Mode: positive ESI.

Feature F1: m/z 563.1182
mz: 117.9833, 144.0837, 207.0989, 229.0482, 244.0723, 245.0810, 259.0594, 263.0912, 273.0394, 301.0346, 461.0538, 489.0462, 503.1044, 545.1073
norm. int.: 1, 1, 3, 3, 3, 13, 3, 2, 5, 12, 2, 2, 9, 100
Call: Composition C29H23O12+; not identified further. Eluted at 4.5 min.
Fragment ions: 245.0810 C14H13O4+; 273.0394 C14H9O6+; 301.0346 C15H9O7+; 545.1073 C29H21O11+ (loss of H2O)

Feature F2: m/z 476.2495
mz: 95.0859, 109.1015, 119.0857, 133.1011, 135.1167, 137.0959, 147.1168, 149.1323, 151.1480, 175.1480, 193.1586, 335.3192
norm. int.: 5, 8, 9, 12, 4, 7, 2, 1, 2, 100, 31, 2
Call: Likely formula C22H34O10 ([M+NH4]+, ion C22H38NO10+). Eluted at 4.8 min.
Structure candidates for C22H34O10 [M+NH4]+, most likely first: CC1=CC(=O)CC(C)(C)C1CCC(C)OC1OC(COC(=O)CC(=O)O)C(O)C(O)C1O, p=0.26; other, p=0.74
Fragment ions: 95.0859 C7H11+; 109.1015 C8H13+; 119.0857 C9H11+; 133.1011 C10H13+; 135.1167 C10H15+; 137.0959 C9H13O+; 175.1480 C13H19+; 193.1586 C13H21O+

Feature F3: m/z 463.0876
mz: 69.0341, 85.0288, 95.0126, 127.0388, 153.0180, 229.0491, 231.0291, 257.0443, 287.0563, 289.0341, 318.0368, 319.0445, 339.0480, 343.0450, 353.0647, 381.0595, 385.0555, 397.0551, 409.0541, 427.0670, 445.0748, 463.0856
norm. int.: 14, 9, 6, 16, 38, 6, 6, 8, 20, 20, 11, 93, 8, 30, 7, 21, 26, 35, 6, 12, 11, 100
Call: Composition C21H19O12+; not identified further. Eluted at 4.8 min.
Fragment ions: 69.0341 C4H5O+; 85.0288 C4H5O2+; 95.0126 C5H3O2+; 127.0388 C6H7O3+; 153.0180 C7H5O4+; 229.0491 C13H9O4+; 231.0291 C12H7O5+; 257.0443 C14H9O5+; 287.0563 C15H11O6+ (loss of C6H8O6); 289.0341 C14H9O7+ (loss of C7H10O5); 318.0368 C15H10O8+•; 319.0445 C15H11O8+ (loss of C6H8O4); 343.0450 C17H11O8+ (loss of C4H8O4); 353.0647 C19H13O7+ (loss of C2H6O5); 381.0595 C20H13O8+ (loss of CH6O4); 385.0555 C19H13O9+ (loss of C2H6O3); 397.0551 C20H13O9+ (loss of CH6O3); 409.0541 C21H13O9+ (loss of 3 H2O); 427.0670 C21H15O10+ (loss of 2 H2O); 445.0748 C21H17O11+ (loss of H2O); 463.0856 precursor

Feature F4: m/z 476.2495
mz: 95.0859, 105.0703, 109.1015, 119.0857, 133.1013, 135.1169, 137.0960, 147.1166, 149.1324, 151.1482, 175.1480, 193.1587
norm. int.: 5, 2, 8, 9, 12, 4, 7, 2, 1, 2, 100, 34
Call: Likely formula C22H34O10 ([M+NH4]+, ion C22H38NO10+). Eluted at 4.8 min.
Structure candidates for C22H34O10 [M+NH4]+, most likely first: CC1=CC(=O)CC(C)(C)C1CCC(C)OC1OC(COC(=O)CC(=O)O)C(O)C(O)C1O, p=0.26; other, p=0.74
Fragment ions: 95.0859 C7H11+; 109.1015 C8H13+; 119.0857 C9H11+; 133.1013 C10H13+; 135.1169 C10H15+; 137.0960 C9H13O+; 175.1480 C13H19+; 193.1587 C13H21O+

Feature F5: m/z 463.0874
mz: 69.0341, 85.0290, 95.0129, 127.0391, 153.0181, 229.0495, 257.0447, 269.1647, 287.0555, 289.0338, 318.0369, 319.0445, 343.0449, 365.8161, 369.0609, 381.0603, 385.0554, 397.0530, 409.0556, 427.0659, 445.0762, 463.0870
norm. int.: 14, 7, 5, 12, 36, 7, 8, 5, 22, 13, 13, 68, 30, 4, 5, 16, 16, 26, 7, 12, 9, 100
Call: Composition C21H19O12+; not identified further. Eluted at 4.8 min.
Fragment ions: 69.0341 C4H5O+; 85.0290 C4H5O2+; 95.0129 C5H3O2+; 127.0391 C6H7O3+; 153.0181 C7H5O4+; 229.0495 C13H9O4+; 257.0447 C14H9O5+; 287.0555 C15H11O6+ (loss of C6H8O6); 289.0338 C14H9O7+ (loss of C7H10O5); 318.0369 C15H10O8+•; 319.0445 C15H11O8+ (loss of C6H8O4); 343.0449 C17H11O8+ (loss of C4H8O4); 369.0609 C19H13O8+ (loss of C2H6O4); 381.0603 C20H13O8+ (loss of CH6O4); 385.0554 C19H13O9+ (loss of C2H6O3); 409.0556 C21H13O9+ (loss of 3 H2O); 427.0659 C21H15O10+ (loss of 2 H2O); 445.0762 C21H17O11+ (loss of H2O); 463.0870 precursor

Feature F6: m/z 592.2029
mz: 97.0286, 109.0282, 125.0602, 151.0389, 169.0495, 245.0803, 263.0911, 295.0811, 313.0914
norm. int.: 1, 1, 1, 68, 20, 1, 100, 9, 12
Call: Likely formula C28H30O13 ([M+NH4]+, ion C28H34NO13+). Eluted at 4.9 min.
Structure candidates for C28H30O13 [M+NH4]+, most likely first: COc1cc(C(=O)OCC2OC(OC(C)(C)C3Cc4cc5ccc(=O)oc5c(O)c4O3)C(O)C(O)C2O)ccc1O, p=0.13; other, p=0.87
Fragment ions: 151.0389 C8H7O3+; 169.0495 C8H9O4+; 263.0911 C14H15O5+; 295.0811 C14H15O7+; 313.0914 C14H17O8+

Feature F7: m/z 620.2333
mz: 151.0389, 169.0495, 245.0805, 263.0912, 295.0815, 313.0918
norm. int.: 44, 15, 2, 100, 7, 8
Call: Likely formula C30H34O13 ([M+NH4]+, ion C30H38NO13+). Eluted at 4.9 min.
Fragment ions: 151.0389 C8H7O3+; 169.0495 C8H9O4+; 263.0912 C14H15O5+; 295.0815 C14H15O7+; 313.0918 C14H17O8+

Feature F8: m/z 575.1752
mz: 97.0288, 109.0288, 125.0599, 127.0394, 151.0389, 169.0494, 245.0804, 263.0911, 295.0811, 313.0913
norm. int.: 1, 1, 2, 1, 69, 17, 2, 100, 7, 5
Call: Likely formula C28H30O13 ([M+H]+, ion C28H31O13+). Class: Tannins. Eluted at 4.9 min.
Structure candidates for C28H30O13 [M+H]+, most likely first: COc1cc(C(=O)OCC2OC(OC(C)(C)C3Cc4cc5ccc(=O)oc5c(O)c4O3)C(O)C(O)C2O)ccc1O, p=0.48; other, p=0.52
Fragment ions: 151.0389 C8H7O3+; 169.0494 C8H9O4+; 263.0911 C14H15O5+; 295.0811 C14H15O7+; 313.0913 C14H17O8+

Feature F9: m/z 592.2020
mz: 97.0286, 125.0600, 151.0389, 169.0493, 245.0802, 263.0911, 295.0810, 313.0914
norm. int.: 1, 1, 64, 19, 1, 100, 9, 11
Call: Likely formula C28H30O13 ([M+NH4]+, ion C28H34NO13+). Class: Tannins. Eluted at 4.9 min.
Structure candidates for C28H30O13 [M+NH4]+, most likely first: COc1cc(C(=O)OCC2OC(OC(C)(C)C3Cc4cc5ccc(=O)oc5c(O)c4O3)C(O)C(O)C2O)ccc1O, p=0.13; other, p=0.87
Fragment ions: 151.0389 C8H7O3+; 169.0493 C8H9O4+; 263.0911 C14H15O5+; 295.0810 C14H15O7+; 313.0914 C14H17O8+

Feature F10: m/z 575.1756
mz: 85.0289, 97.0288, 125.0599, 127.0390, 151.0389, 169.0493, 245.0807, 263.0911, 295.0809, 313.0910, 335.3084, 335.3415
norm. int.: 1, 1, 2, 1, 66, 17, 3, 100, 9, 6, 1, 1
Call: Composition C28H31O13+; not identified further. Eluted at 4.9 min.
Fragment ions: 151.0389 C8H7O3+; 169.0493 C8H9O4+; 263.0911 C14H15O5+; 295.0809 C14H15O7+; 313.0910 C14H17O8+

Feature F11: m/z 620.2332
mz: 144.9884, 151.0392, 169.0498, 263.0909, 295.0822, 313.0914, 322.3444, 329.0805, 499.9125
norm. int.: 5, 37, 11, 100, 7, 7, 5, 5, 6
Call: Likely formula C30H34O13 ([M+NH4]+, ion C30H38NO13+). Eluted at 4.9 min.
Fragment ions: 151.0392 C8H7O3+; 169.0498 C8H9O4+; 263.0909 C14H15O5+; 295.0822 C14H15O7+; 313.0914 C14H17O8+; 329.0805 C21H13O4+

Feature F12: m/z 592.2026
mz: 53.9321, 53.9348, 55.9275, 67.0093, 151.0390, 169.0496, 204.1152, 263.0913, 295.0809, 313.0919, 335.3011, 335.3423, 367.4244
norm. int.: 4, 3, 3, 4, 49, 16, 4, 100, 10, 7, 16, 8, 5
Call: Likely formula C28H30O13 ([M+NH4]+, ion C28H34NO13+). Eluted at 4.9 min.
Structure candidates for C28H30O13 [M+NH4]+, most likely first: COc1cc(C(=O)OCC2OC(OC(C)(C)C3Cc4cc5ccc(=O)oc5c(O)c4O3)C(O)C(O)C2O)ccc1O, p=0.13; other, p=0.87
Fragment ions: 151.0390 C8H7O3+; 169.0496 C8H9O4+; 263.0913 C14H15O5+; 295.0809 C14H15O7+; 313.0919 C14H17O8+

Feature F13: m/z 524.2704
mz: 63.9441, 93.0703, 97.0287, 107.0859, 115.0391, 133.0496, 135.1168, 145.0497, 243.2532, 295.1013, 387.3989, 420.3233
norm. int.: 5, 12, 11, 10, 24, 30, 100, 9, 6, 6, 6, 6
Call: Likely formula C23H38O12 ([M+NH4]+, ion C23H42NO12+). Eluted at 5.0 min.
Fragment ions: 93.0703 C7H9+; 97.0287 C5H5O2+; 107.0859 C8H11+; 115.0391 C5H7O3+; 133.0496 C5H9O4+; 135.1168 C10H15+; 145.0497 C6H9O4+; 295.1013 C11H19O9+

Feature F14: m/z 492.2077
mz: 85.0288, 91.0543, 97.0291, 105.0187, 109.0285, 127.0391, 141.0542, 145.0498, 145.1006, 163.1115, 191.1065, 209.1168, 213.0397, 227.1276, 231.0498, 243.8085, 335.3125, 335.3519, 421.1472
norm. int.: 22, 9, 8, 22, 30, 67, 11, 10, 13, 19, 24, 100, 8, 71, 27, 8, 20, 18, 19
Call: Likely formula C21H30O12 ([M+NH4]+, ion C21H34NO12+). Eluted at 5.0 min.
Structure candidates for C21H30O12 [M+NH4]+, most likely first: O=C(O)CC(=O)OCC1OC(OCCC=CCC2C(=O)CCC2CC(=O)O)C(O)C(O)C1O (in silico), p=0.12; other, p=0.88
Fragment ions: 85.0288 C4H5O2+; 91.0543 C7H7+; 97.0291 C5H5O2+; 105.0187 C3H5O4+; 109.0285 C6H5O2+; 127.0391 C6H7O3+; 141.0542 C7H9O3+; 145.0498 C6H9O4+; 145.1006 C11H13+; 163.1115 C11H15O+; 191.1065 C12H15O2+; 209.1168 C12H17O3+; 213.0397 C9H9O6+; 227.1276 C12H19O4+; 231.0498 C9H11O7+

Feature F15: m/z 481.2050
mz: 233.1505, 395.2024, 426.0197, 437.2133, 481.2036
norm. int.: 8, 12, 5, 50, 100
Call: Likely formula C22H34O10 ([M+Na]+, ion C22H34NaO10+). Eluted at 5.1 min.
Structure candidates for C22H34O10 [M+Na]+, most likely first: CC1=CC(=O)CC(C)(C)C1CCC(C)OC1OC(COC(=O)CC(=O)O)C(O)C(O)C1O, p=0.29; other, p=0.71
Fragment ions: 233.1505 C13H22NaO2+; 395.2024 C19H32NaO7+ (loss of C3H2O3); 437.2133 C21H34NaO8+ (loss of CO2); 481.2036 precursor

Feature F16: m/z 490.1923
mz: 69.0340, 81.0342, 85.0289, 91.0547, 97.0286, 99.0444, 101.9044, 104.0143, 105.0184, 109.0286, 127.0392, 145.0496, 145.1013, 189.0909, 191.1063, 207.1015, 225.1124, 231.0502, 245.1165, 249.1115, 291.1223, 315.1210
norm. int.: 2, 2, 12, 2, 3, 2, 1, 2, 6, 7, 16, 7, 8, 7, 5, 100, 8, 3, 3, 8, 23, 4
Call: Likely formula C21H28O12 ([M+NH4]+, ion C21H32NO12+). Eluted at 5.1 min.
Fragment ions: 85.0289 C4H5O2+; 105.0184 C3H5O4+; 109.0286 C6H5O2+; 127.0392 C6H7O3+; 145.0496 C6H9O4+; 145.1013 C11H13+; 189.0909 C12H13O2+; 191.1063 C12H15O2+; 207.1015 C12H15O3+; 225.1124 C12H17O4+; 249.1115 C14H17O4+; 291.1223 C16H19O5+ (loss of C5H13NO7)

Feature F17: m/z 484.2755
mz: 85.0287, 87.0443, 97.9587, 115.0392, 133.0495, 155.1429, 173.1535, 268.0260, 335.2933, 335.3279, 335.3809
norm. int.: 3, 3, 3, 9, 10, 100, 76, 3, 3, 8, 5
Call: Likely formula C21H38O11 ([M+NH4]+, ion C21H42NO11+). Eluted at 5.2 min.
Fragment ions: 115.0392 C5H7O3+; 133.0495 C5H9O4+; 155.1429 C10H19O+; 173.1535 C10H21O2+

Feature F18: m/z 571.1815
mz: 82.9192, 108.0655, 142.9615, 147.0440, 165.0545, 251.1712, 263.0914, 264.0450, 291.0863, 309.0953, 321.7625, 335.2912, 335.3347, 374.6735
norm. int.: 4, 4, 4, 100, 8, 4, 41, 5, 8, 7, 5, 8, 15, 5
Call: Composition C29H31O12+; not identified further. Another ion of the same compound would help confirm this. Eluted at 5.2 min.
Fragment ions: 147.0440 C9H7O2+; 165.0545 C9H9O3+; 263.0914 C14H15O5+; 291.0863 C15H15O6+

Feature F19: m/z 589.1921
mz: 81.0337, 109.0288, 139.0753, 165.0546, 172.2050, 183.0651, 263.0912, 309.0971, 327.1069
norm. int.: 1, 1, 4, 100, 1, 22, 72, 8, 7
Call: Likely formula C29H32O13 ([M+H]+, ion C29H33O13+). Class: Tannins. Eluted at 5.2 min.
Structure candidates for C29H32O13 [M+H]+, most likely first: COc1ccc(C(=O)OCC2OC(OC(C)(C)C3Cc4cc5ccc(=O)oc5c(O)c4O3)C(O)C(O)C2O)cc1OC (in silico), p=0.16; COc1cc(C)c(-c2cc(OC)cc(=O)o2)c(OC2OC(COC(=O)c3ccc(OC)c(OC)c3)C(O)C(O)C2O)c1 (in silico), p=0.03; other, p=0.81
Fragment ions: 139.0753 C8H11O2+; 165.0546 C9H9O3+; 183.0651 C9H11O4+; 263.0912 C14H15O5+; 309.0971 C15H17O7+; 327.1069 C15H19O8+

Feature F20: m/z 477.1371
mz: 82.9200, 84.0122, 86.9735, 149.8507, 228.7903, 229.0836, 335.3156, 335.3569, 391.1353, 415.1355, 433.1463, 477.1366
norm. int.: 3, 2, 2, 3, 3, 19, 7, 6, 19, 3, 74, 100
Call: Likely formula C21H26O11 ([M+Na]+, ion C21H26NaO11+). Eluted at 5.2 min.
Fragment ions: 229.0836 C12H14NaO3+; 391.1353 C18H24NaO8+ (loss of C3H2O3); 415.1355 C20H24NaO8+ (loss of CH2O3); 433.1463 C20H26NaO9+ (loss of CO2); 477.1366 precursor

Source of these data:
Organism or sample type: Levisticum officinale
MS platform: Orbitrap Fusion
Sample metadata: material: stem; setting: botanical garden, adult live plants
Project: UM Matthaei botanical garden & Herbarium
Keywords: Plant peptides
